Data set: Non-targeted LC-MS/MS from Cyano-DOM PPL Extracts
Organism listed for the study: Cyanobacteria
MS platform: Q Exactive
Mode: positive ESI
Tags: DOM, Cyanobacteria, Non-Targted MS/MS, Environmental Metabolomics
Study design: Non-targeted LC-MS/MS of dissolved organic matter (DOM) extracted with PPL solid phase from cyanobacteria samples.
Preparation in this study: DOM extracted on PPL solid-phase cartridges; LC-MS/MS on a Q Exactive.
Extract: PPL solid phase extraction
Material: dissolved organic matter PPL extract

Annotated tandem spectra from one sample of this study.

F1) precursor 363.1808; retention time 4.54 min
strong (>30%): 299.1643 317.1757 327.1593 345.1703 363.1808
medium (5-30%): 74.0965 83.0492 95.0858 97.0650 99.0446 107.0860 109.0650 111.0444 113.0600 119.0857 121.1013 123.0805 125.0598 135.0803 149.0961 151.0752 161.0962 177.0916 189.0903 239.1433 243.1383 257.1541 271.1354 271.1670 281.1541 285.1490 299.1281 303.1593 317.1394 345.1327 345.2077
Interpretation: Ion C20H27O6+, likely [M+H]+ of C20H26O6; structure open. Confidence 0.83.
Peak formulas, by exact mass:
  363.1808: precursor
  345.1703: C20H25O5+
  327.1593: C20H23O4+
  317.1757: C19H25O4+
  317.1394: C18H21O5+
  303.1593: C18H23O4+
  299.1643: C19H23O3+
  299.1281: C18H19O4+
  285.1490: C18H21O3+
  281.1541: C19H21O2+
  257.1541: C17H21O2+
  243.1383: C16H19O2+
  239.1433: C17H19O+
  189.0903: C12H13O2+
  177.0916: C11H13O2+
  161.0962: C11H13O+
  151.0752: C9H11O2+
  149.0961: C10H13O+
  135.0803: C9H11O+
  125.0598: C7H9O2+
  123.0805: C8H11O+
  121.1013: C9H13+
  119.0857: C9H11+
  113.0600: C6H9O2+
  111.0444: C6H7O2+
  109.0650: C7H9O+
  107.0860: C8H11+
  99.0446: C5H7O2+
  97.0650: C6H9O+
  95.0858: C7H11+
  83.0492: C5H7O+

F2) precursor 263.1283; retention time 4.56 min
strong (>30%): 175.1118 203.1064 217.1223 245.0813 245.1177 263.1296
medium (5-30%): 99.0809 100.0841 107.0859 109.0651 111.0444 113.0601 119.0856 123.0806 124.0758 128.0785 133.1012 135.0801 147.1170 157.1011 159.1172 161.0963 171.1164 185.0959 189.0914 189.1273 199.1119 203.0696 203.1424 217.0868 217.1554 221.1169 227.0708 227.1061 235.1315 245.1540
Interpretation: Ion formula C15H19O4+; adduct and structure open. Confidence 1.00.
Peak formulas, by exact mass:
  263.1296: precursor
  245.1177: C15H17O3+
  235.1315: C14H19O3+
  227.1061: C15H15O2+
  221.1169: C13H17O3+
  217.1223: C14H17O2+
  217.0868: C13H13O3+
  203.1064: C13H15O2+
  203.0696: C12H11O3+
  199.1119: C14H15O+
  189.1273: C13H17O+
  189.0914: C12H13O2+
  185.0959: C13H13O+
  175.1118: C12H15O+
  171.1164: C13H15+
  161.0963: C11H13O+
  159.1172: C12H15+
  157.1011: C12H13+
  147.1170: C11H15+
  135.0801: C9H11O+
  133.1012: C10H13+
  123.0806: C8H11O+
  119.0856: C9H11+
  113.0601: C6H9O2+
  111.0444: C6H7O2+
  109.0651: C7H9O+
  107.0859: C8H11+
  99.0809: C6H11O+

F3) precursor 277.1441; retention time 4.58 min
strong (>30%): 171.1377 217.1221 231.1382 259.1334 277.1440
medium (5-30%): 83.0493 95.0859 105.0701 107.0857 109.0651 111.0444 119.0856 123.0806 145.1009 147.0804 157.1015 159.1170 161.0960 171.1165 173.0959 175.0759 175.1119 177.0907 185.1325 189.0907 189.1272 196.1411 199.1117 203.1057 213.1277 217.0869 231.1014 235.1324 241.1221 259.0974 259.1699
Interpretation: Ion formula C16H21O4+; adduct and structure open. Confidence 0.99.
Peak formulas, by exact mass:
  277.1440: precursor
  259.1334: C16H19O3+
  241.1221: C16H17O2+
  235.1324: C14H19O3+
  231.1382: C15H19O2+
  231.1014: C14H15O3+
  217.1221: C14H17O2+
  217.0869: C13H13O3+
  213.1277: C15H17O+
  203.1057: C13H15O2+
  199.1117: C14H15O+
  189.1272: C13H17O+
  189.0907: C12H13O2+
  185.1325: C14H17+
  177.0907: C11H13O2+
  175.1119: C12H15O+
  175.0759: C11H11O2+
  173.0959: C12H13O+
  171.1165: C13H15+
  161.0960: C11H13O+
  159.1170: C12H15+
  157.1015: C12H13+
  147.0804: C10H11O+
  145.1009: C11H13+
  123.0806: C8H11O+
  119.0856: C9H11+
  111.0444: C6H7O2+
  109.0651: C7H9O+
  107.0857: C8H11+
  105.0701: C8H9+
  95.0859: C7H11+
  83.0493: C5H7O+

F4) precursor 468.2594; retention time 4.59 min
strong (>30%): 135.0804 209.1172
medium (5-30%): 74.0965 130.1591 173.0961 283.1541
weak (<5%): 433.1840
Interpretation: Ion formula C24H38NO8+; adduct and structure open. Confidence 0.92.
Peak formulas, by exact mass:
  283.1541: C15H23O5+
  209.1172: C12H17O3+
  173.0961: C12H13O+
  135.0804: C9H11O+

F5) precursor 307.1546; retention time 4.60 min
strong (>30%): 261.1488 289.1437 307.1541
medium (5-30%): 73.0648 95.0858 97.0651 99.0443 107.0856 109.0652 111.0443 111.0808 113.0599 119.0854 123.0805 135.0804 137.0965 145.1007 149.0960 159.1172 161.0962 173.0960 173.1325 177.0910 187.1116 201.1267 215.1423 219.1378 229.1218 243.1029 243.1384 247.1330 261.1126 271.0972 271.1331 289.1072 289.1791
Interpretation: Ion formula C17H23O5+; adduct and structure open. Confidence 1.00.
Peak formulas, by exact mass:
  307.1541: precursor
  289.1437: C17H21O4+
  271.1331: C17H19O3+
  261.1488: C16H21O3+
  261.1126: C15H17O4+
  247.1330: C15H19O3+
  243.1384: C16H19O2+
  243.1029: C15H15O3+
  229.1218: C15H17O2+
  219.1378: C14H19O2+
  215.1423: C15H19O+
  201.1267: C14H17O+
  187.1116: C13H15O+
  177.0910: C11H13O2+
  173.1325: C13H17+
  173.0960: C12H13O+
  161.0962: C11H13O+
  159.1172: C12H15+
  149.0960: C10H13O+
  145.1007: C11H13+
  137.0965: C9H13O+
  135.0804: C9H11O+
  123.0805: C8H11O+
  119.0854: C9H11+
  113.0599: C6H9O2+
  111.0808: C7H11O+
  111.0443: C6H7O2+
  109.0652: C7H9O+
  107.0856: C8H11+
  99.0443: C5H7O2+
  97.0651: C6H9O+
  95.0858: C7H11+
  73.0648: C4H9O+

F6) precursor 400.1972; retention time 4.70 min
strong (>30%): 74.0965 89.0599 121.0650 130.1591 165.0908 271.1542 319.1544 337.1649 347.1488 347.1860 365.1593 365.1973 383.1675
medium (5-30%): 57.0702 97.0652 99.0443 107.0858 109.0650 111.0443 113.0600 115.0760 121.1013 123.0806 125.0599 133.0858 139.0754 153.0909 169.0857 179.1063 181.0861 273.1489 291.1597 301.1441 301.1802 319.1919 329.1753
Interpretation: Ion formula C19H30NO8+; adduct and structure open. Confidence 0.97.
Peak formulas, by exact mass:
  383.1675: C19H27O8+
  365.1593: C19H25O7+
  347.1488: C19H23O6+
  337.1649: C18H25O6+
  319.1544: C18H23O5+
  301.1441: C18H21O4+
  291.1597: C17H23O4+
  273.1489: C17H21O3+
  271.1542: C14H23O5+
  181.0861: C10H13O3+
  179.1063: C11H15O2+
  169.0857: C9H13O3+
  165.0908: C10H13O2+
  153.0909: C9H13O2+
  139.0754: C8H11O2+
  133.0858: C6H13O3+
  125.0599: C7H9O2+
  123.0806: C8H11O+
  121.1013: C9H13+
  121.0650: C8H9O+
  115.0760: C6H11O2+
  113.0600: C6H9O2+
  111.0443: C6H7O2+
  109.0650: C7H9O+
  107.0858: C8H11+
  99.0443: C5H7O2+
  97.0652: C6H9O+
  89.0599: C4H9O2+
  57.0702: C4H9+

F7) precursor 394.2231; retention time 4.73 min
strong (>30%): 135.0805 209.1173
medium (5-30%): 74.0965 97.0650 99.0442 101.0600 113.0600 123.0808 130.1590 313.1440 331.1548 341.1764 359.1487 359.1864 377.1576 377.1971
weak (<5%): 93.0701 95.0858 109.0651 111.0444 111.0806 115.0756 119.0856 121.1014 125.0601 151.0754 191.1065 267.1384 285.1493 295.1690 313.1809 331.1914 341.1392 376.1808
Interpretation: Ion formula C21H32NO6+; adduct and structure open. Confidence 1.00.
Peak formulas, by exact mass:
  377.1971: C21H29O6+
  359.1864: C21H27O5+
  341.1764: C21H25O4+
  331.1548: C19H23O5+
  313.1440: C19H21O4+
  209.1173: C12H17O3+
  135.0805: C9H11O+
  123.0808: C8H11O+
  113.0600: C6H9O2+
  111.0444: C6H7O2+
  101.0600: C5H9O2+
  99.0442: C5H7O2+
  97.0650: C6H9O+

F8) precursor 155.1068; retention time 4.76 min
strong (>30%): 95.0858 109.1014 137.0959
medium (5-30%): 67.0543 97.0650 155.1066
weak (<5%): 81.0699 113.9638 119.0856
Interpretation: Ion formula C9H15O2+; adduct and structure open. Confidence 1.00.
Peak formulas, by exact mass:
  155.1066: precursor
  137.0959: C9H13O+
  109.1014: C8H13+
  97.0650: C6H9O+
  95.0858: C7H11+
  67.0543: C5H7+

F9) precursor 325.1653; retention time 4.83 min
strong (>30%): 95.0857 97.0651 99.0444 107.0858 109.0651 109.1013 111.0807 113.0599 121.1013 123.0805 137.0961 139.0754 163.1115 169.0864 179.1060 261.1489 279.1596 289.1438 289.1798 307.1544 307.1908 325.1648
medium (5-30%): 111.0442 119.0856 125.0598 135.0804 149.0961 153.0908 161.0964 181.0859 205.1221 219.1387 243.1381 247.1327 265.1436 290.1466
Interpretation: Ion formula C17H25O6+; adduct and structure open. Confidence 0.94.
Peak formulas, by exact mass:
  325.1648: precursor
  307.1544: C17H23O5+
  289.1438: C17H21O4+
  279.1596: C16H23O4+
  265.1436: C15H21O4+
  261.1489: C16H21O3+
  247.1327: C15H19O3+
  243.1381: C16H19O2+
  219.1387: C14H19O2+
  205.1221: C13H17O2+
  181.0859: C10H13O3+
  179.1060: C11H15O2+
  169.0864: C9H13O3+
  163.1115: C11H15O+
  161.0964: C11H13O+
  153.0908: C9H13O2+
  149.0961: C10H13O+
  139.0754: C8H11O2+
  137.0961: C9H13O+
  135.0804: C9H11O+
  125.0598: C7H9O2+
  123.0805: C8H11O+
  121.1013: C9H13+
  119.0856: C9H11+
  113.0599: C6H9O2+
  111.0807: C7H11O+
  111.0442: C6H7O2+
  109.1013: C8H13+
  109.0651: C7H9O+
  107.0858: C8H11+
  99.0444: C5H7O2+
  97.0651: C6H9O+
  95.0857: C7H11+

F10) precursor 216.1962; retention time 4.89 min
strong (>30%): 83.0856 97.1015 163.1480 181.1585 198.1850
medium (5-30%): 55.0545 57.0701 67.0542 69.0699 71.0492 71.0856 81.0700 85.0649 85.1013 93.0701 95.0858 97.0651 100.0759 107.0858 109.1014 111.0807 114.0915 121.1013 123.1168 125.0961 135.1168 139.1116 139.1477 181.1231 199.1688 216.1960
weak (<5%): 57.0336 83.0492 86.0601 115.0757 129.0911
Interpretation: Ion formula C12H26NO2+; adduct and structure open. Confidence 1.00.
Peak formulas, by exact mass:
  216.1960: precursor
  199.1688: C12H23O2+
  198.1850: C12H24NO+
  181.1585: C12H21O+
  163.1480: C12H19+
  139.1477: C10H19+
  139.1116: C9H15O+
  135.1168: C10H15+
  129.0911: C7H13O2+
  123.1168: C9H15+
  121.1013: C9H13+
  115.0757: C6H11O2+
  114.0915: C6H12NO+
  111.0807: C7H11O+
  109.1014: C8H13+
  107.0858: C8H11+
  100.0759: C5H10NO+
  97.1015: C7H13+
  97.0651: C6H9O+
  95.0858: C7H11+
  93.0701: C7H9+
  86.0601: C4H8NO+
  85.1013: C6H13+
  85.0649: C5H9O+
  83.0856: C6H11+
  83.0492: C5H7O+
  81.0700: C6H9+
  71.0856: C5H11+
  71.0492: C4H7O+
  69.0699: C5H9+
  67.0542: C5H7+
  57.0701: C4H9+
  57.0336: C3H5O+
  55.0545: C4H7+

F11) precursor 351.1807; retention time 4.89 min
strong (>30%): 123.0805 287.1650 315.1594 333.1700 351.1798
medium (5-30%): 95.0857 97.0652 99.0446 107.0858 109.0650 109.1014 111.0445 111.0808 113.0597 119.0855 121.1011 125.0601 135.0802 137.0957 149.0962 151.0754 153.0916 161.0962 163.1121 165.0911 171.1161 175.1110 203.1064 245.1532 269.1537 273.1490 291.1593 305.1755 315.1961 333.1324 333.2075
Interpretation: Ion formula C19H27O6+; adduct and structure open. Confidence 0.99.
Peak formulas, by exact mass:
  351.1798: precursor
  333.1700: C19H25O5+
  315.1594: C19H23O4+
  305.1755: C18H25O4+
  291.1593: C17H23O4+
  287.1650: C18H23O3+
  273.1490: C17H21O3+
  269.1537: C18H21O2+
  245.1532: C16H21O2+
  203.1064: C13H15O2+
  175.1110: C12H15O+
  171.1161: C13H15+
  165.0911: C10H13O2+
  163.1121: C11H15O+
  161.0962: C11H13O+
  153.0916: C9H13O2+
  151.0754: C9H11O2+
  149.0962: C10H13O+
  137.0957: C9H13O+
  135.0802: C9H11O+
  125.0601: C7H9O2+
  123.0805: C8H11O+
  121.1011: C9H13+
  119.0855: C9H11+
  113.0597: C6H9O2+
  111.0808: C7H11O+
  111.0445: C6H7O2+
  109.1014: C8H13+
  109.0650: C7H9O+
  107.0858: C8H11+
  99.0446: C5H7O2+
  97.0652: C6H9O+
  95.0857: C7H11+

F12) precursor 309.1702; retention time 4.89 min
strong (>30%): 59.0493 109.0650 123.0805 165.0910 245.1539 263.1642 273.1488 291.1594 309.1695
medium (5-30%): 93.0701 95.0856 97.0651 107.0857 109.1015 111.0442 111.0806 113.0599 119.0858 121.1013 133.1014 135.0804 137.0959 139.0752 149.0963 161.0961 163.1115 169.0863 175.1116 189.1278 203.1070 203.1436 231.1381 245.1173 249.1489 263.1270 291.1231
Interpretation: Ion formula C17H25O5+; adduct and structure open. Confidence 0.99.
Candidates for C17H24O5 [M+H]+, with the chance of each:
  CC(=O)C1=C(C)C2CCC(C)C3CCC4(C)OOC23C(O1)O4 8%
  C=CCC1C(=O)OC2OC3(C)CCC4C(C)CCC1C24OO3 3%
  other 89%
Peak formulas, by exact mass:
  309.1695: precursor
  291.1594: C17H23O4+
  273.1488: C17H21O3+
  263.1642: C16H23O3+
  263.1270: C15H19O4+
  249.1489: C15H21O3+
  245.1539: C16H21O2+
  245.1173: C15H17O3+
  231.1381: C15H19O2+
  203.1436: C14H19O+
  203.1070: C13H15O2+
  189.1278: C13H17O+
  175.1116: C12H15O+
  169.0863: C9H13O3+
  165.0910: C10H13O2+
  163.1115: C11H15O+
  161.0961: C11H13O+
  149.0963: C10H13O+
  139.0752: C8H11O2+
  137.0959: C9H13O+
  135.0804: C9H11O+
  133.1014: C10H13+
  123.0805: C8H11O+
  121.1013: C9H13+
  119.0858: C9H11+
  113.0599: C6H9O2+
  111.0806: C7H11O+
  111.0442: C6H7O2+
  109.1015: C8H13+
  109.0650: C7H9O+
  107.0857: C8H11+
  97.0651: C6H9O+
  95.0856: C7H11+
  93.0701: C7H9+
  59.0493: C3H7O+

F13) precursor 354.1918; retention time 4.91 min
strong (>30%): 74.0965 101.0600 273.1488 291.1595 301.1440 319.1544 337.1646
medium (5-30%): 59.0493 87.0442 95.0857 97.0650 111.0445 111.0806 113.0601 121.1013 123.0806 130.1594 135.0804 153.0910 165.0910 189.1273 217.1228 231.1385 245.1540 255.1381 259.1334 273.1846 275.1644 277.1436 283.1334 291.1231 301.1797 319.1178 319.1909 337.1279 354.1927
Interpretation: Ion formula C18H28NO6+; adduct and structure open. Confidence 1.00.
Peak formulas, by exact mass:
  354.1927: precursor
  337.1646: C18H25O6+
  319.1544: C18H23O5+
  301.1440: C18H21O4+
  291.1595: C17H23O4+
  291.1231: C16H19O5+
  283.1334: C18H19O3+
  277.1436: C16H21O4+
  275.1644: C17H23O3+
  273.1488: C17H21O3+
  259.1334: C16H19O3+
  255.1381: C17H19O2+
  245.1540: C16H21O2+
  231.1385: C15H19O2+
  217.1228: C14H17O2+
  189.1273: C13H17O+
  165.0910: C10H13O2+
  153.0910: C9H13O2+
  135.0804: C9H11O+
  123.0806: C8H11O+
  121.1013: C9H13+
  113.0601: C6H9O2+
  111.0806: C7H11O+
  111.0445: C6H7O2+
  101.0600: C5H9O2+
  97.0650: C6H9O+
  95.0857: C7H11+
  87.0442: C4H7O2+
  59.0493: C3H7O+

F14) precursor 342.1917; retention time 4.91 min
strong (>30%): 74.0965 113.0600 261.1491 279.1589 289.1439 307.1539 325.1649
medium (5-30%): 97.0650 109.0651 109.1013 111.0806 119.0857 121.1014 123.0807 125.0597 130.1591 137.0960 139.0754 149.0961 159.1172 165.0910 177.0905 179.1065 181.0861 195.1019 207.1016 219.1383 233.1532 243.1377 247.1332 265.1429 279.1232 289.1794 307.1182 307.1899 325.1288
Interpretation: Ion formula C17H28NO6+; adduct and structure open. Confidence 1.00.
Peak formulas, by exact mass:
  325.1649: C17H25O6+
  307.1539: C17H23O5+
  289.1439: C17H21O4+
  279.1589: C16H23O4+
  279.1232: C15H19O5+
  265.1429: C15H21O4+
  261.1491: C16H21O3+
  247.1332: C15H19O3+
  243.1377: C16H19O2+
  233.1532: C15H21O2+
  219.1383: C14H19O2+
  207.1016: C12H15O3+
  195.1019: C11H15O3+
  181.0861: C10H13O3+
  179.1065: C11H15O2+
  177.0905: C11H13O2+
  165.0910: C10H13O2+
  159.1172: C12H15+
  149.0961: C10H13O+
  139.0754: C8H11O2+
  137.0960: C9H13O+
  125.0597: C7H9O2+
  123.0807: C8H11O+
  121.1014: C9H13+
  119.0857: C9H11+
  113.0600: C6H9O2+
  111.0806: C7H11O+
  109.1013: C8H13+
  109.0651: C7H9O+
  97.0650: C6H9O+

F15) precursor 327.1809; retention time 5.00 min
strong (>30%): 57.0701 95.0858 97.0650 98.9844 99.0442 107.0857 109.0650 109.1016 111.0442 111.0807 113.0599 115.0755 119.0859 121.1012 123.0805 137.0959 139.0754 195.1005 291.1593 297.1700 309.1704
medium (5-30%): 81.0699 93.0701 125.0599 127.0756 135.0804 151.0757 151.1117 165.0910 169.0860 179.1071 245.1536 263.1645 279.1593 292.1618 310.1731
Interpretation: Ion formula C17H27O6+; adduct and structure open. Confidence 0.98.
Peak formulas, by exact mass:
  309.1704: C17H25O5+
  297.1700: C16H25O5+
  291.1593: C17H23O4+
  279.1593: C16H23O4+
  263.1645: C16H23O3+
  245.1536: C16H21O2+
  195.1005: C11H15O3+
  179.1071: C11H15O2+
  169.0860: C9H13O3+
  165.0910: C10H13O2+
  151.1117: C10H15O+
  151.0757: C9H11O2+
  139.0754: C8H11O2+
  137.0959: C9H13O+
  135.0804: C9H11O+
  127.0756: C7H11O2+
  125.0599: C7H9O2+
  123.0805: C8H11O+
  121.1012: C9H13+
  119.0859: C9H11+
  115.0755: C6H11O2+
  113.0599: C6H9O2+
  111.0807: C7H11O+
  111.0442: C6H7O2+
  109.1016: C8H13+
  109.0650: C7H9O+
  107.0857: C8H11+
  99.0442: C5H7O2+
  97.0650: C6H9O+
  95.0858: C7H11+
  93.0701: C7H9+
  81.0699: C6H9+
  57.0701: C4H9+

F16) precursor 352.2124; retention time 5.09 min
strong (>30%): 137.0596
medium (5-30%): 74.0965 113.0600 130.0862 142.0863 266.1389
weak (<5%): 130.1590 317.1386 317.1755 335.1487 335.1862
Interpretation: Ion formula C19H30NO5+; adduct and structure open. Confidence 0.99.
Peak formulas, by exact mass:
  317.1755: C19H25O4+
  266.1389: C14H20NO4+
  142.0863: C7H12NO2+
  137.0596: C8H9O2+
  130.0862: C6H12NO2+
  113.0600: C6H9O2+
  74.0965: C4H12N+

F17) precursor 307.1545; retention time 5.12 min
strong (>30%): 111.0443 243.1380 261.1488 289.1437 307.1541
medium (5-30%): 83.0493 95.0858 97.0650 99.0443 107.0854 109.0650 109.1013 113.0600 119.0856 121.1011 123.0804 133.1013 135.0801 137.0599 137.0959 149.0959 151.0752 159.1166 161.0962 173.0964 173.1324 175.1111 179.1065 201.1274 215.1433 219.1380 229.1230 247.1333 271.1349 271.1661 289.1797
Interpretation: Ion formula C17H23O5+; adduct and structure open. Confidence 1.00.
Peak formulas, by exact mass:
  307.1541: precursor
  289.1437: C17H21O4+
  271.1349: C17H19O3+
  261.1488: C16H21O3+
  247.1333: C15H19O3+
  243.1380: C16H19O2+
  229.1230: C15H17O2+
  219.1380: C14H19O2+
  215.1433: C15H19O+
  201.1274: C14H17O+
  179.1065: C11H15O2+
  175.1111: C12H15O+
  173.1324: C13H17+
  173.0964: C12H13O+
  161.0962: C11H13O+
  159.1166: C12H15+
  151.0752: C9H11O2+
  149.0959: C10H13O+
  137.0959: C9H13O+
  137.0599: C8H9O2+
  135.0801: C9H11O+
  133.1013: C10H13+
  123.0804: C8H11O+
  121.1011: C9H13+
  119.0856: C9H11+
  113.0600: C6H9O2+
  111.0443: C6H7O2+
  109.1013: C8H13+
  109.0650: C7H9O+
  107.0854: C8H11+
  99.0443: C5H7O2+
  97.0650: C6H9O+
  95.0858: C7H11+
  83.0493: C5H7O+

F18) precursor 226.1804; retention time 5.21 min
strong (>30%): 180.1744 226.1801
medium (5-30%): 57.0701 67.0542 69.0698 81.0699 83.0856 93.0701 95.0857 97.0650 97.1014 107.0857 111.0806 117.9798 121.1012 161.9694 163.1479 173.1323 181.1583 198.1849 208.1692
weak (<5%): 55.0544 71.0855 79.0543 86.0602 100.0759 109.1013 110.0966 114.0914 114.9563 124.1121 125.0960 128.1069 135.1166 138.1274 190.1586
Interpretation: Ion formula C13H24NO2+; adduct and structure open. Confidence 1.00.
Peak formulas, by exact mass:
  226.1801: precursor
  208.1692: C13H22NO+
  198.1849: C12H24NO+
  190.1586: C13H20N+
  181.1583: C12H21O+
  180.1744: C12H22N+
  173.1323: C13H17+
  163.1479: C12H19+
  138.1274: C9H16N+
  135.1166: C10H15+
  128.1069: C7H14NO+
  125.0960: C8H13O+
  124.1121: C8H14N+
  121.1012: C9H13+
  114.0914: C6H12NO+
  111.0806: C7H11O+
  110.0966: C7H12N+
  109.1013: C8H13+
  107.0857: C8H11+
  100.0759: C5H10NO+
  97.1014: C7H13+
  97.0650: C6H9O+
  95.0857: C7H11+
  93.0701: C7H9+
  86.0602: C4H8NO+
  83.0856: C6H11+
  81.0699: C6H9+
  79.0543: C6H7+
  71.0855: C5H11+
  69.0698: C5H9+
  67.0542: C5H7+
  57.0701: C4H9+
  55.0544: C4H7+
